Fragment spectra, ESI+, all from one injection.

spec = Spectrum(spectrum_id=1, charge_state="1+", pepmass=305.2468, Mz=np.array([305.2478, 287.2372, 231.1747, 217.1589, 203.1434, 189.1276, 175.1120, 165.0912, 161.0963, 151.0756, 149.0964, 147.0807, 135.0806, 109.1012]), rel=np.array([1000, 39, 30, 35, 49, 34, 247, 384, 46, 240, 63, 37, 217, 38]), assignment=["precursor", "C20H31O+ (H2O lost)", "C16H23O+ (C4H10O lost)", "C15H21O+ (C5H12O lost)", "C14H19O+", "C13H17O+", "C12H15O+", "C10H13O2+", "C11H13O+", "C9H11O2+", "C10H13O+", "C10H11O+", "C9H11O+", "C8H13+"])
Assignment: Ion formula C20H33O2+; adduct and structure open. Estimated probability 1.00. Retention time: 25.3 min.

spec = Spectrum(spectrum_id=2, charge_state="1+", pepmass=309.2783, Mz=np.array([309.2782, 291.2682, 273.2581, 207.1746, 183.1381, 165.1639, 165.1273, 141.0912, 137.1327, 123.1168, 113.0597, 111.1168, 109.1011, 95.0854]), rel=np.array([1000, 360, 99, 112, 389, 150, 89, 120, 221, 142, 94, 109, 179, 149]), assignment=["precursor", "C20H35O+ (H2O lost)", "C20H33+ (2 H2O lost)", "C14H23O+", "C11H19O2+", "C12H21+", "C11H17O+", "C8H13O2+", "C10H17+", "C9H15+", "C6H9O2+", "C8H15+", "C8H13+", "C7H11+"])
Assignment: Ion formula C20H37O2+; adduct and structure open. Estimated probability 1.00. Retention time: 25.7 min.

spec = Spectrum(spectrum_id=3, charge_state="1+", pepmass=209.1532, Mz=np.array([209.1539, 191.1434, 173.1328, 163.1484, 149.1328, 147.1171, 135.0807, 131.0857, 121.1013, 109.1012, 107.0855, 97.0646, 95.0854, 93.0697]), rel=np.array([1000, 238, 294, 127, 217, 84, 57, 89, 62, 114, 170, 60, 300, 85]), assignment=["precursor", "C13H19O+ (H2O lost)", "C13H17+ (2 H2O lost)", "C12H19+ (CH2O2 lost)", "C11H17+ (C2H4O2 lost)", "C11H15+ (C2H6O2 lost)", "C9H11O+ (C4H10O lost)", "C10H11+ (C3H10O2 lost)", "C9H13+ (C4H8O2 lost)", "C8H13+", "C8H11+", "C6H9O+", "C7H11+", "C7H9+"])
Assignment: Ion formula C13H21O2+; adduct and structure open. Estimated probability 1.00. Retention time: 26.1 min.

spec = Spectrum(spectrum_id=4, charge_state="1+", pepmass=328.3202, Mz=np.array([328.3215, 310.3105, 300.3273, 286.3105, 268.3000, 267.2686]), rel=np.array([1000, 929, 45, 761, 260, 58]), assignment=["precursor", "C20H40NO+ (H2O lost)", "C19H42NO+ (CO lost)", "C18H40NO+ (C2H2O lost)", "C18H38N+ (C2H4O2 lost)", "C18H35O+ (C2H7NO lost)"])
Assignment: C20H42NO2+; most likely C20H41NO2 as [M+H]+. No structure assigned. Estimated probability 0.89. Retention time: 26.3 min.

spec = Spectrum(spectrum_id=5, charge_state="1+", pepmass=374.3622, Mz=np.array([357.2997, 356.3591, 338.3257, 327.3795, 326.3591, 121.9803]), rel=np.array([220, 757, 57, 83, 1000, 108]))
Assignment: Unknown. Retention time: 26.4 min.

spec = Spectrum(spectrum_id=6, charge_state="1+", pepmass=492.3441, Mz=np.array([492.3449, 474.3340, 418.3082, 338.3419, 320.3313, 155.0103]), rel=np.array([870, 514, 156, 634, 1000, 66]), assignment=["precursor", "C25H49NO5P+ (H2O lost)", "C22H45NO4P+ (C3H6O2 lost)", "C22H44NO+", "C22H42N+", "C3H8O5P+"])
Assignment: Lipid LPE O-20:2 (C25H50NO6P, [M+H]+); chains and positions are not fixed. Estimated probability 0.91. Retention time: 27.2 min.

spec = Spectrum(spectrum_id=7, charge_state="1+", pepmass=323.2942, Mz=np.array([323.2934, 305.2840, 277.2891, 165.1640, 155.1067, 151.1482, 137.1326, 137.0961, 127.0756, 123.1168, 123.0806, 113.0597, 109.1011, 95.0854]), rel=np.array([1000, 329, 372, 265, 279, 408, 571, 351, 259, 649, 298, 777, 572, 339]), assignment=["precursor", "C21H37O+ (H2O lost)", "C20H37+ (CH2O2 lost)", "C12H21+", "C9H15O2+", "C11H19+", "C10H17+", "C9H13O+", "C7H11O2+", "C9H15+", "C8H11O+", "C6H9O2+", "C8H13+", "C7H11+"])
Assignment: C21H39O2+; most likely C21H38O2 as [M+H]+. No structure assigned. Estimated probability 0.81. Retention time: 27.3 min.
Chance of each structure for C21H38O2 [M+H]+: 3-Hexadecyl-5-methylfuran-2(5H)-one, CCCCCCCCCCCCCCCCC1=CC(C)OC1=O (16%) | other (84%)

spec = Spectrum(spectrum_id=8, charge_state="1+", pepmass=209.1534, Mz=np.array([209.1537, 191.1433, 173.1326, 163.1483, 149.1327, 149.0962, 147.1171, 131.0856, 121.1012, 109.1011, 107.0854, 97.0647, 95.0853, 93.0697]), rel=np.array([1000, 242, 268, 115, 207, 48, 84, 82, 68, 113, 164, 63, 313, 88]), assignment=["precursor", "C13H19O+ (H2O lost)", "C13H17+ (2 H2O lost)", "C12H19+ (CH2O2 lost)", "C11H17+ (C2H4O2 lost)", "C10H13O+ (C3H8O lost)", "C11H15+ (C2H6O2 lost)", "C10H11+ (C3H10O2 lost)", "C9H13+ (C4H8O2 lost)", "C8H13+", "C8H11+", "C6H9O+", "C7H11+", "C7H9+"])
Assignment: Ion formula C13H21O2+; adduct and structure open. Estimated probability 1.00. Retention time: 27.8 min.

spec = Spectrum(spectrum_id=9, charge_state="1+", pepmass=816.6392, Mz=np.array([341.3410, 221.1375, 184.0734, 177.1122, 175.0969, 133.0860, 131.0704, 117.0910, 111.1168, 97.1012]), rel=np.array([42, 51, 232, 323, 42, 1000, 66, 116, 51, 59]), assignment=["C22H45O2+", "C10H21O5+", "C9H12O4+•", "C8H17O4+", "C8H15O4+", "C6H13O3+", "C6H11O3+", "C6H13O2+", "C8H15+", "C7H13+"])
Assignment: C42H90NO13+; most likely C42H86O13 as [M+NH4]+. No structure assigned. Likely class: Organooxygen compounds. Estimated probability 0.93. Retention time: 30.9 min.
Chance of each structure for C42H86O13 [M+NH4]+: CCCCCCCCCCCCCCCCCCOCCOCCOCCOCCOCCOCCOCCOCCOCCOCCOCCOCCO (49%) | other (51%)

spec = Spectrum(spectrum_id=10, charge_state="1+", pepmass=342.3358, Mz=np.array([342.3369, 324.3263, 314.3420]), rel=np.array([1000, 320, 713]), assignment=["precursor", "C21H42NO+ (H2O lost)", "C20H44NO+ (CO lost)"])
Assignment: C21H44NO2+; most likely C21H43NO2 as [M+H]+. No structure assigned. Estimated probability 0.89. Retention time: 31.9 min.

spec = Spectrum(spectrum_id=11, charge_state="1+", pepmass=538.4219, Mz=np.array([538.4229, 184.0735, 104.1069]), rel=np.array([1000, 161, 977]), assignment=["precursor", "C5H15NO4P+", "C5H14NO+"])
Assignment: Ion formula C28H61NO6P+; adduct and structure open. Estimated probability 1.00. Retention time: 31.9 min.

spec = Spectrum(spectrum_id=12, charge_state="1+", pepmass=339.3250, Mz=np.array([339.3224, 321.3157, 303.3049, 163.1487, 149.1326, 137.1327, 135.1169, 123.1170, 121.1012, 111.1167, 109.1012, 97.1011, 95.0854, 93.0698]), rel=np.array([1000, 201, 227, 192, 278, 205, 391, 446, 358, 258, 787, 532, 880, 117]), assignment=["precursor", "C22H41O+ (H2O lost)", "C22H39+ (2 H2O lost)", "C12H19+", "C11H17+", "C10H17+", "C10H15+", "C9H15+", "C9H13+", "C8H15+", "C8H13+", "C7H13+", "C7H11+", "C7H9+"])
Assignment: C22H42O2, [M+H]+: FA 22:1 or an isomer (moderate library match). The chain is known only by its carbons and double bonds. Retention time: 32.1 min.

spec = Spectrum(spectrum_id=13, charge_state="1+", pepmass=370.3327, Mz=np.array([370.3329, 352.3227, 334.3111, 328.3217, 324.3267, 323.3312, 314.3423, 305.3207, 137.1328, 123.1170, 111.1169, 109.1012, 97.1011, 95.0854]), rel=np.array([1000, 225, 181, 337, 53, 66, 82, 60, 53, 103, 140, 143, 188, 156]), assignment=["precursor", "C22H42NO2+ (H2O lost)", "C22H40NO+ (2 H2O lost)", "C20H42NO2+ (C2H2O lost)", "C21H42NO+ (CH2O2 lost)", "", "C20H44NO+ (C2O2 lost)", "", "C10H17+", "C9H15+", "C8H15+", "C8H13+", "C7H13+", "C7H11+"])
Assignment: C22H44NO3+; most likely C22H43NO3 as [M+H]+. No structure assigned. Estimated probability 0.95. Retention time: 33.0 min.

spec = Spectrum(spectrum_id=14, charge_state="1+", pepmass=334.2726, Mz=np.array([317.3701, 316.2623, 307.2762, 306.3635, 274.1950, 255.0259, 247.1476, 236.2393, 217.8112, 217.2028, 192.2354, 189.7808, 124.1452, 95.0383]), rel=np.array([207, 1000, 51, 47, 222, 67, 62, 94, 68, 117, 57, 45, 80, 69]), assignment=["", "C21H34NO+ (H2O lost)", "", "", "", "", "", "", "", "", "", "", "", ""])
Assignment: Ion formula C21H36NO2+; adduct and structure open. Estimated probability 0.95. Retention time: 33.1 min.

spec = Spectrum(spectrum_id=15, charge_state="1+", pepmass=351.3246, Mz=np.array([351.3239, 333.3150, 249.2213, 183.1380, 179.1433, 165.1276, 151.1483, 141.0911, 137.1326, 123.1168, 113.0597, 109.1011, 97.1011, 95.0853]), rel=np.array([874, 538, 281, 1000, 277, 370, 401, 433, 945, 661, 453, 656, 373, 536]), assignment=["precursor", "C23H41O+ (H2O lost)", "C17H29O+", "C11H19O2+", "C12H19O+", "C11H17O+", "C11H19+", "C8H13O2+", "C10H17+", "C9H15+", "C6H9O2+", "C8H13+", "C7H13+", "C7H11+"])
Assignment: Ion formula C23H43O2+; adduct and structure open. Estimated probability 0.98. Retention time: 33.3 min.

spec = Spectrum(spectrum_id=16, charge_state="1+", pepmass=365.3407, Mz=np.array([365.3394, 347.3303, 179.1431, 165.1639, 155.1068, 151.1483, 137.1326, 137.0962, 127.0754, 123.1168, 123.0805, 113.0597, 109.1011, 95.0853]), rel=np.array([475, 371, 341, 338, 458, 666, 773, 409, 322, 863, 338, 1000, 858, 538]), assignment=["precursor", "C24H43O+ (H2O lost)", "C12H19O+", "C12H21+", "C9H15O2+", "C11H19+", "C10H17+", "C9H13O+", "C7H11O2+", "C9H15+", "C8H11O+", "C6H9O2+", "C8H13+", "C7H11+"])
Assignment: Ion formula C24H45O2+; adduct and structure open. Estimated probability 0.96. Retention time: 36.6 min.

spec = Spectrum(spectrum_id=17, charge_state="1+", pepmass=675.6741, Mz=np.array([338.3416, 321.3152, 303.3034, 185.0777, 184.0736, 156.1392, 149.1330, 135.1165, 121.1013, 114.0913, 111.1160, 109.1009, 97.1012, 95.0856]), rel=np.array([1000, 430, 294, 67, 178, 80, 138, 119, 74, 92, 79, 88, 137, 75]), assignment=["C22H44NO+", "C22H41O+", "C22H39+", "", "", "C9H18NO+", "C11H17+", "C10H15+", "C9H13+", "C6H12NO+", "C8H15+", "C8H13+", "C7H13+", "C7H11+"])
Assignment: Ion formula C44H87N2O2+; adduct and structure open. Estimated probability 0.98. Retention time: 37.2 min.

spec = Spectrum(spectrum_id=18, charge_state="1+", pepmass=303.3036, Mz=np.array([303.3051, 247.2426, 219.2113, 205.1956, 191.1798, 177.1642, 163.1485, 149.1328, 135.1171, 123.1170, 121.1014, 109.1012, 107.0855, 95.0855]), rel=np.array([1000, 29, 27, 29, 35, 51, 75, 122, 145, 33, 95, 47, 33, 53]), assignment=["precursor", "C18H31+ (C4H8 lost)", "C16H27+ (C6H12 lost)", "C15H25+ (C7H14 lost)", "C14H23+", "C13H21+", "C12H19+", "C11H17+", "C10H15+", "C9H15+", "C9H13+", "C8H13+", "C8H11+", "C7H11+"])
Assignment: Ion formula C22H39+; adduct and structure open. Estimated probability 1.00. Retention time: 37.3 min.

spec = Spectrum(spectrum_id=19, charge_state="1+", pepmass=543.3586, Mz=np.array([543.3594, 487.2975, 431.2345, 375.1725]), rel=np.array([80, 503, 1000, 141]), assignment=["precursor", "C29H44O4P+ (C4H8 lost)", "C25H36O4P+", "C21H28O4P+"])
Assignment: C33H52O4P+; most likely C33H51O4P as [M+H]+. No structure assigned. Estimated probability 0.91. Retention time: 37.7 min.
Chance of each structure for C33H51O4P [M+H]+: CCC(C)OP1(=O)Oc2c(cc(C(C)(C)C)cc2C(C)(C)C)Cc2cc(C(C)(C)C)cc(C(C)(C)C)c2O1 (14%) | other (86%)

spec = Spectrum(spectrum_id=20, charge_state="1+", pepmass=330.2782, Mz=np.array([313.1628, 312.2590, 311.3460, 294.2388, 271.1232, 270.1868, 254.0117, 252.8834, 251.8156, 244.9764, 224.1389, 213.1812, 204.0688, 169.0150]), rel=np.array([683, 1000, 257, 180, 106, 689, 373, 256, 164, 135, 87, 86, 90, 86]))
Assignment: No annotation. Retention time: 38.3 min.

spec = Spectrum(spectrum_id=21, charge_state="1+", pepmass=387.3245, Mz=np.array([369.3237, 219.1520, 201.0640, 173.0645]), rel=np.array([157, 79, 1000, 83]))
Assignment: Unassigned. Retention time: 38.7 min.

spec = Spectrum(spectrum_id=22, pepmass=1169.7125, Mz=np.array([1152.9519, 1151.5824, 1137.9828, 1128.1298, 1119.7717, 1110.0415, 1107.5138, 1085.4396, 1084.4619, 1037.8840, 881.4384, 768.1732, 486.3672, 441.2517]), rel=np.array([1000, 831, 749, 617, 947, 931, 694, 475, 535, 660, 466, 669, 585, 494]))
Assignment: No confident match or formula. Retention time: 38.7 min.

spec = Spectrum(spectrum_id=23, charge_state="1+", pepmass=354.3355, Mz=np.array([354.3395, 284.3311, 103.0752]), rel=np.array([319, 1000, 153]), assignment=["precursor", "C19H42N+ (C3H2O2 lost)", "C5H11O2+"])
Assignment: C22H44NO2+; most likely C22H43NO2 as [M+H]+. No structure assigned. Estimated probability 0.73. Retention time: 39.4 min.

spec = Spectrum(spectrum_id=24, charge_state="1+", pepmass=380.3506, Mz=np.array([380.3549, 352.3580, 270.3159, 111.0441]), rel=np.array([249, 44, 1000, 793]), assignment=["precursor", "C23H46NO+ (CO lost)", "C18H40N+", "C6H7O2+"])
Assignment: C24H46NO2+; most likely C24H45NO2 as [M+H]+. No structure assigned. Estimated probability 0.92. Retention time: 39.4 min.
Chance of each structure for C24H45NO2 [M+H]+: CCCCCCCCCCCCCCCCCCNCc1ccc(CO)o1 (in silico) (23%) | other (77%)

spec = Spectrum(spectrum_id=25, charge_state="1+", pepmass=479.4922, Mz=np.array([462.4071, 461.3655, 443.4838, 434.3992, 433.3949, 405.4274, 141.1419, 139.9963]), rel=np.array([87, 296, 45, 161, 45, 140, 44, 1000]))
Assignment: Unassigned. Retention time: 42.0 min.

spec = Spectrum(spectrum_id=26, charge_state="1+", pepmass=385.2732, Mz=np.array([385.2733, 159.1169, 147.1169, 145.1013, 133.1013, 131.0856, 121.1011, 119.0855, 117.0699, 107.0855, 105.0698, 95.0853, 93.0696, 91.0539]), rel=np.array([1000, 180, 164, 209, 233, 335, 201, 419, 222, 273, 348, 280, 363, 390]), assignment=["precursor", "C12H15+", "C11H15+", "C11H13+", "C10H13+", "C10H11+", "C9H13+", "C9H11+", "C9H9+", "C8H11+", "C8H9+", "C7H11+", "C7H9+", "C7H7+"])
Assignment: Ion formula C25H37O3+; adduct and structure open. Estimated probability 1.00. Retention time: 42.2 min.

spec = Spectrum(spectrum_id=27, charge_state="1+", pepmass=387.3249, Mz=np.array([387.3233, 214.2445, 213.2408, 201.1271, 137.1325, 123.1167, 121.0648, 119.0855, 111.1165, 109.1010, 105.0697, 97.1009, 95.0852, 93.0696]), rel=np.array([246, 114, 166, 171, 107, 280, 171, 84, 148, 542, 488, 353, 1000, 106]), assignment=["precursor", "", "", "C14H17O+", "C10H17+", "C9H15+", "C8H9O+", "C9H11+", "C8H15+", "C8H13+", "C8H9+", "C7H13+", "C7H11+", "C7H9+"])
Assignment: Ion formula C26H43O2+; adduct and structure open. Estimated probability 0.93. Retention time: 44.2 min.
Chance of each structure for C26H42O2 [M+H]+: 2-phenylethenyl octadecanoate, CCCCCCCCCCCCCCCCCC(=O)OC=Cc1ccccc1 (19%) | other (81%)

spec = Spectrum(spectrum_id=28, charge_state="1+", pepmass=824.6418, Mz=np.array([255.2320, 227.2008, 184.0735]), rel=np.array([990, 1000, 107]), assignment=["C16H31O2+", "C14H27O2+", "C9H12O4+•"])
Assignment: C44H90NO12+; most likely C44H86O12 as [M+NH4]+. No structure assigned. Likely class: Glycerolipids. Estimated probability 0.97. Retention time: 44.4 min.
Chance of each structure for C44H86O12 [M+NH4]+: CCCCCCCCCCCCCC(=O)OCCOCCOCCOCCOCCOCCOCCOCCOCCOC(=O)CCCCCCCCCCC (in silico) (23%) | other (77%)

spec = Spectrum(spectrum_id=29, charge_state="1+", pepmass=393.3712, Mz=np.array([183.1382, 179.1796, 179.1432, 165.1637, 165.1277, 151.1483, 137.1325, 137.0961, 123.1167, 113.0597, 111.1166, 109.1010, 97.1009, 95.0853]), rel=np.array([318, 227, 208, 292, 215, 437, 1000, 211, 942, 244, 323, 989, 338, 820]), assignment=["C11H19O2+", "C13H23+", "C12H19O+", "C12H21+", "C11H17O+", "C11H19+", "C10H17+", "C9H13O+", "C9H15+", "C6H9O2+", "C8H15+", "C8H13+", "C7H13+", "C7H11+"])
Assignment: Best ion formula, uncertain: C26H49O2+. Estimated probability 0.82. Retention time: 44.8 min.

spec = Spectrum(spectrum_id=30, charge_state="1+", pepmass=428.4449, Mz=np.array([428.4462, 410.4364, 392.4259, 356.3891, 352.3941, 338.3785, 102.0913]), rel=np.array([1000, 36, 20, 142, 344, 20, 44]), assignment=["precursor", "C27H56NO+ (H2O lost)", "C27H54N+ (2 H2O lost)", "C23H50NO+ (C4H8O lost)", "C24H50N+ (C3H8O2 lost)", "C23H48N+ (C4H10O2 lost)", "C5H12NO+"])
Assignment: Ion formula C27H58NO2+; adduct and structure open. Estimated probability 0.97. Retention time: 45.7 min.

spec = Spectrum(spectrum_id=31, charge_state="1+", pepmass=780.6176, Mz=np.array([255.2320, 227.2008, 184.0734]), rel=np.array([1000, 986, 139]), assignment=["C16H31O2+", "C14H27O2+", "C9H12O4+•"])
Assignment: C42H86NO11+; most likely C42H82O11 as [M+NH4]+. No structure assigned. Likely class: Glycerolipids. Estimated probability 0.96. Retention time: 45.9 min.
Chance of each structure for C42H82O11 [M+NH4]+: CCCCCCCCCCCCCC(=O)OCCOCCOCCOCCOCCOCCOCCOCCOC(=O)CCCCCCCCCCC (in silico) (21%) | other (79%)

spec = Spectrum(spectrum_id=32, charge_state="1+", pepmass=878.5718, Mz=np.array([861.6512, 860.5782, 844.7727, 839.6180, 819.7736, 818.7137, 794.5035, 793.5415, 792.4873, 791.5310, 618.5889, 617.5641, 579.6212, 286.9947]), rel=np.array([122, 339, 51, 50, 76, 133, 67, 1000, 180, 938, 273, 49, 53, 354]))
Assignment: Not annotated. Retention time: 46.1 min.

spec = Spectrum(spectrum_id=33, charge_state="1+", pepmass=544.4346, Mz=np.array([303.1590, 277.2162, 233.1901, 209.1174, 165.0910, 147.0806, 121.0648]), rel=np.array([536, 175, 153, 290, 1000, 111, 867]), assignment=["C18H23O4+", "C18H29O2+", "C16H25O+", "C12H17O3+", "C10H13O2+", "C10H11O+", "C8H9O+"])
Assignment: Ion formula C34H58NO4+; adduct and structure open. Estimated probability 0.98. Retention time: 46.3 min.

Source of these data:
Organism: Homo sapiens
Mass spectrometer: LTQ Orbitrap Velos
Preparation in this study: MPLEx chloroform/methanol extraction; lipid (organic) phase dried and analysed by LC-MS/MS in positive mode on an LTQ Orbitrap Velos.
Method: lipidomics, positive mode
Time: 0 hours
Material: Calu-3 2B4 cells
Treatment: MERS-CoV delta16 mutant infection
Study: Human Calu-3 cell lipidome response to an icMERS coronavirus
